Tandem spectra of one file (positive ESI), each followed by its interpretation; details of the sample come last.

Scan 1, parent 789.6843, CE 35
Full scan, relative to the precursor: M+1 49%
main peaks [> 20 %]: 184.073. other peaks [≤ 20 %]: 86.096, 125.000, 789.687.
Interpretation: SM 40:0;O2, C45H93N2O6P, [M+H]+; sphingomyelin by its class-specific fragments. Observed at 9.3 min.
Peak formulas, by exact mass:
- 86.096 = C5H12N+
- 125.000 = C2H6O4P+
- 184.073 = C5H15NO4P+
- 789.687 = precursor

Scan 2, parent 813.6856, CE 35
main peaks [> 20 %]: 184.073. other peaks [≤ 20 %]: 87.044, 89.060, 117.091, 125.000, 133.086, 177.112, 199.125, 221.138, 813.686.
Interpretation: Lipid SM 42:2;O2 (C47H93N2O6P, [M+H]+); chains and positions are not fixed. Confidence 0.97. Observed at 9.3 min.
Peak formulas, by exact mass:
- 87.044 = C4H7O2+
- 125.000 = C2H6O4P+
- 184.073 = C5H15NO4P+
- 813.686 = precursor

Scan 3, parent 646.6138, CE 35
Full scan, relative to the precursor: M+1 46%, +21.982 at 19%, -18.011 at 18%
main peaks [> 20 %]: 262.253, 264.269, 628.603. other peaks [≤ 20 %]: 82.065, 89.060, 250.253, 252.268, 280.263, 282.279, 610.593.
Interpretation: Level 3: Cer 42:3;O2 | C42H79NO3 | [M+H]+. Observed at 9.3 min.
Peak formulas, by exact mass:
- 82.065 = C5H8N+
- 250.253 = C17H32N+
- 252.268 = C17H34N+
- 262.253 = C18H32N+
- 264.269 = C18H34N+
- 280.263 = C18H34NO+
- 282.279 = C18H36NO+
- 610.593 = C42H76NO+ loss of 2 H2O
- 628.603 = C42H78NO2+ loss of H2O

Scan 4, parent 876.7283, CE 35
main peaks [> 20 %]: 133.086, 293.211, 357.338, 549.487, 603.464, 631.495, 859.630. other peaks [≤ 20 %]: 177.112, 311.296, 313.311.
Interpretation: Ion formula C53H98NO8+; adduct and structure open. Confidence 0.97. Observed at 9.5 min.
Peak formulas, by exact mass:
- 293.211 = C18H29O3+
- 357.338 = C25H43N+•
- 549.487 = C35H65O4+
- 631.495 = C39H67O6+

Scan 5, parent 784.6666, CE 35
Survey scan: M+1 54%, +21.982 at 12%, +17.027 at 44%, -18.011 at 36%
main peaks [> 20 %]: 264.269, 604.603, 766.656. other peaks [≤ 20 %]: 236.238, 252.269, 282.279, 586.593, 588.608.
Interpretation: Head-group and chain ions give hexosylceramide: HexCer 18:1;O2/22:0, C46H89NO8, [M+H]+. Observed at 9.3 min.
Peak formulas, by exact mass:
- 252.269 = C17H34N+
- 264.269 = C18H34N+
- 282.279 = C18H36NO+
- 586.593 = C40H76NO+
- 604.603 = C40H78NO2+
- 766.656 = C46H88NO7+ loss of H2O

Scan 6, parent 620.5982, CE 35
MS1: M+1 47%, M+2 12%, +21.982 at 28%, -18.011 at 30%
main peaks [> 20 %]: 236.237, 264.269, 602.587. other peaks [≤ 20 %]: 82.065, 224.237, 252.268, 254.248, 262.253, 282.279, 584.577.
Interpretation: Lipid: Cer 40:2;O2 (C40H77NO3, [M+H]+). Observed at 9.3 min.
Peak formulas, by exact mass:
- 82.065 = C5H8N+
- 224.237 = C15H30N+
- 236.237 = C16H30N+
- 254.248 = C16H32NO+
- 262.253 = C18H32N+
- 264.269 = C18H34N+
- 282.279 = C18H36NO+
- 584.577 = C40H74NO+ loss of 2 H2O
- 602.587 = C40H76NO2+ loss of H2O

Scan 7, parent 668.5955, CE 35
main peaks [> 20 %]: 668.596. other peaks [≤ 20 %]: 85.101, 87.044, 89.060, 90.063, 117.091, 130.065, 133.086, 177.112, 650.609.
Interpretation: Lipid Cer 42:3;O2 (C42H79NO3, [M+Na]+); chains and positions are not fixed. This ion alone may not settle the call. Confidence 0.92. Observed at 9.3 min.
Peak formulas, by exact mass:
- 85.101 = C6H13+
- 87.044 = C4H7O2+
- 117.091 = C6H13O2+
- 130.065 = C9H8N+
- 668.596 = precursor

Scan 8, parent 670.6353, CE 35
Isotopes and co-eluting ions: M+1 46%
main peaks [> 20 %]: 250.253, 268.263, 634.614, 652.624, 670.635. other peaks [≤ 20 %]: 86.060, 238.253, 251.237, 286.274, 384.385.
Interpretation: C41H84NO5+; most likely C41H83NO5 as [M+H]+. No structure assigned. Confidence 0.98. Observed at 9.3 min.
Peak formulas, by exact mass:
- 238.253 = C16H32N+
- 250.253 = C17H32N+
- 251.237 = C17H31O+
- 268.263 = C17H34NO+
- 286.274 = C17H36NO2+
- 634.614 = C41H80NO3+ loss of 2 H2O
- 652.624 = C41H82NO4+ loss of H2O
- 670.635 = precursor

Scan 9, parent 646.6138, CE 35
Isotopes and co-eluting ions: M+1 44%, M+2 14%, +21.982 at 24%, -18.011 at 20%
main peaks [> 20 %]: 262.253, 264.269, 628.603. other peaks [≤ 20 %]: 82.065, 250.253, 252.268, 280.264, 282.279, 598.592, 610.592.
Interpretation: ceramide; Cer 42:3;O2; C42H79NO3; [M+H]+. Observed at 9.4 min.
Peak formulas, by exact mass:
- 82.065 = C5H8N+
- 250.253 = C17H32N+
- 252.268 = C17H34N+
- 262.253 = C18H32N+
- 264.269 = C18H34N+
- 280.264 = C18H34NO+
- 282.279 = C18H36NO+
- 598.592 = C41H76NO+ loss of CH4O2
- 610.592 = C42H76NO+ loss of 2 H2O
- 628.603 = C42H78NO2+ loss of H2O

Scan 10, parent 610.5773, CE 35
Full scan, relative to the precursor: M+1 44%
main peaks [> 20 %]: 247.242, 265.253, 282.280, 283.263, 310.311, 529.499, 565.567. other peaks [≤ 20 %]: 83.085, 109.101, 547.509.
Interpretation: Ion formula C38H76NO4+; adduct and structure open. Likely class: Fatty Acyls. Confidence 0.97. Observed at 9.4 min.
Peak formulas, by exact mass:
- 83.085 = C6H11+
- 109.101 = C8H13+
- 247.242 = C18H31+
- 265.253 = C18H33O+
- 282.280 = C18H36NO+
- 283.263 = C18H35O2+
- 310.311 = C20H40NO+
- 529.499 = C36H65O2+ loss of C2H11NO2
- 547.509 = C36H67O3+ loss of C2H9NO

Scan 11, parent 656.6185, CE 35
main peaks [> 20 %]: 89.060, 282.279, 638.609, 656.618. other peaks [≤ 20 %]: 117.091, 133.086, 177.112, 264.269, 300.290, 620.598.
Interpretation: Lipid Cer 40:0;O4 (C40H81NO5, [M+H]+); chains and positions are not fixed. Confidence 0.92. Observed at 9.3 min.
Peak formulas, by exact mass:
- 117.091 = C6H13O2+
- 264.269 = C18H34N+
- 282.279 = C18H36NO+
- 300.290 = C18H38NO2+
- 620.598 = C40H78NO3+ loss of 2 H2O
- 638.609 = C40H80NO4+ loss of H2O
- 656.618 = precursor

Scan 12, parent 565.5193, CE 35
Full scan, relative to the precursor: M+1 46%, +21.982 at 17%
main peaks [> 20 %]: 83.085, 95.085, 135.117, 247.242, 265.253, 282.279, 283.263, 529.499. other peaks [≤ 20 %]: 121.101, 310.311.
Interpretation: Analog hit: DG 36:2 | [M+H]+ | delta -56.0262 | -C3H4O. Ion C36H69O4+, neutral C36H68O4. The formula is firmer than the structure. Observed at 9.4 min.
Peak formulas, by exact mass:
- 83.085 = C6H11+
- 95.085 = C7H11+
- 121.101 = C9H13+
- 135.117 = C10H15+
- 247.242 = C18H31+
- 265.253 = C18H33O+
- 283.263 = C18H35O2+
- 529.499 = C36H65O2+ loss of 2 H2O

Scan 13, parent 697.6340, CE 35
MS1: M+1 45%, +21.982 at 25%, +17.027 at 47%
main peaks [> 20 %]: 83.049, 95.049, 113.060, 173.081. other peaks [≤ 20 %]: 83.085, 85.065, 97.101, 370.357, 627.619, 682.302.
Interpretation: Formula only (level 4): C43H84O6, [M+H]+. Observed at 9.4 min.
Peak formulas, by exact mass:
- 83.049 = C5H7O+
- 83.085 = C6H11+
- 85.065 = C5H9O+
- 95.049 = C6H7O+
- 97.101 = C7H13+
- 113.060 = C6H9O2+
- 173.081 = C8H13O4+

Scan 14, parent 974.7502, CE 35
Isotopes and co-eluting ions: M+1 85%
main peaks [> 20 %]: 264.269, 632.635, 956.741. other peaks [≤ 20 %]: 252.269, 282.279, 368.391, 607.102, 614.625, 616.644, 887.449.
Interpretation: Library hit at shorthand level: Hex2Cer 18:1;O2/24:0 | C54H103NO13 | [M+H]+. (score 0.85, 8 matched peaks). Observed at 9.5 min.
Peak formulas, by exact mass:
- 252.269 = C17H34N+
- 264.269 = C18H34N+
- 282.279 = C18H36NO+
- 614.625 = C42H80NO+
- 632.635 = C42H82NO2+
- 956.741 = C54H102NO12+ loss of H2O

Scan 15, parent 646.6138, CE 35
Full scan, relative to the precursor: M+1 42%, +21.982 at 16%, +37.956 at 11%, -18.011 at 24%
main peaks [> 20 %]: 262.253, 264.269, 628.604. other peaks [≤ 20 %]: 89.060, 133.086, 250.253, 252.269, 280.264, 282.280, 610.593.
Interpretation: [M+H]+ of Cer 42:3;O2, C42H79NO3 (rule-based lipid annotation). Observed at 9.5 min.
Peak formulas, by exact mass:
- 250.253 = C17H32N+
- 252.269 = C17H34N+
- 262.253 = C18H32N+
- 264.269 = C18H34N+
- 280.264 = C18H34NO+
- 282.280 = C18H36NO+
- 610.593 = C42H76NO+ loss of 2 H2O
- 628.604 = C42H78NO2+ loss of H2O

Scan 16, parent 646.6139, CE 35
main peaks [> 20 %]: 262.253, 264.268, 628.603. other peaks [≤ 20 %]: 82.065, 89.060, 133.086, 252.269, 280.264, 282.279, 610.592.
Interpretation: Lipid Cer 42:3;O2 (C42H79NO3, [M+H]+); chains and positions are not fixed. Confidence 0.97. Observed at 9.5 min.
Peak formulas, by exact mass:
- 82.065 = C5H8N+
- 252.269 = C17H34N+
- 262.253 = C18H32N+
- 264.268 = C18H34N+
- 280.264 = C18H34NO+
- 282.279 = C18H36NO+
- 610.592 = C42H76NO+ loss of 2 H2O
- 628.603 = C42H78NO2+ loss of H2O

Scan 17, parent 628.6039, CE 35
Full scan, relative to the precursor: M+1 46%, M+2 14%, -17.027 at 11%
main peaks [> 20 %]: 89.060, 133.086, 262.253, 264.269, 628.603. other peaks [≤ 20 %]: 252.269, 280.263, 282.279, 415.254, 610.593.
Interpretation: Ion formula C42H78NO2+; adduct and structure open. Confidence 0.99. Observed at 9.4 min.
Peak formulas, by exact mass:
- 252.269 = C17H34N+
- 262.253 = C18H32N+
- 264.269 = C18H34N+
- 280.263 = C18H34NO+
- 282.279 = C18H36NO+
- 610.593 = C42H76NO+ loss of H2O
- 628.603 = precursor

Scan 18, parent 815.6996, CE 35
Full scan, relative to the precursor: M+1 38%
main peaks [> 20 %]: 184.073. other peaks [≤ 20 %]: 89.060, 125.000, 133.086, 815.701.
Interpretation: Lipid: SM 42:1;O2 (C47H95N2O6P, [M+H]+). Observed at 9.3 min.
Peak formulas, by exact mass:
- 125.000 = C2H6O4P+
- 184.073 = C5H15NO4P+
- 815.701 = precursor

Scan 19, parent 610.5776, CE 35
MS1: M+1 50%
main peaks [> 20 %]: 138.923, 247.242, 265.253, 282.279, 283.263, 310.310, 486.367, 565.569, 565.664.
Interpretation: Ion formula C38H76NO4+; adduct and structure open. Confidence 0.97. Observed at 9.5 min.
Peak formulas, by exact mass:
- 247.242 = C18H31+
- 265.253 = C18H33O+
- 282.279 = C18H36NO+
- 283.263 = C18H35O2+
- 310.310 = C20H40NO+

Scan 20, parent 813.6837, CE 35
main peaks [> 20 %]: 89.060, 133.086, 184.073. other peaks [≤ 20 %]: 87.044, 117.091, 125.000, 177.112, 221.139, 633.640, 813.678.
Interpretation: Lipid SM 42:2;O2 (C47H93N2O6P, [M+H]+); chains and positions are not fixed. Confidence 0.96. Observed at 9.4 min.
Peak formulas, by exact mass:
- 87.044 = C4H7O2+
- 117.091 = C6H13O2+
- 125.000 = C2H6O4P+
- 184.073 = C5H15NO4P+
- 813.678 = precursor

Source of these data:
Source: Homo sapiens
Mass spectrometer: Obitrap ID-X Tribrid
Method: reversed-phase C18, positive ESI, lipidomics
Decomposition stage: Skeletonised
Material: tibial bone
Time: 834 days post-mortem
Clinical group: deceased body donor
Data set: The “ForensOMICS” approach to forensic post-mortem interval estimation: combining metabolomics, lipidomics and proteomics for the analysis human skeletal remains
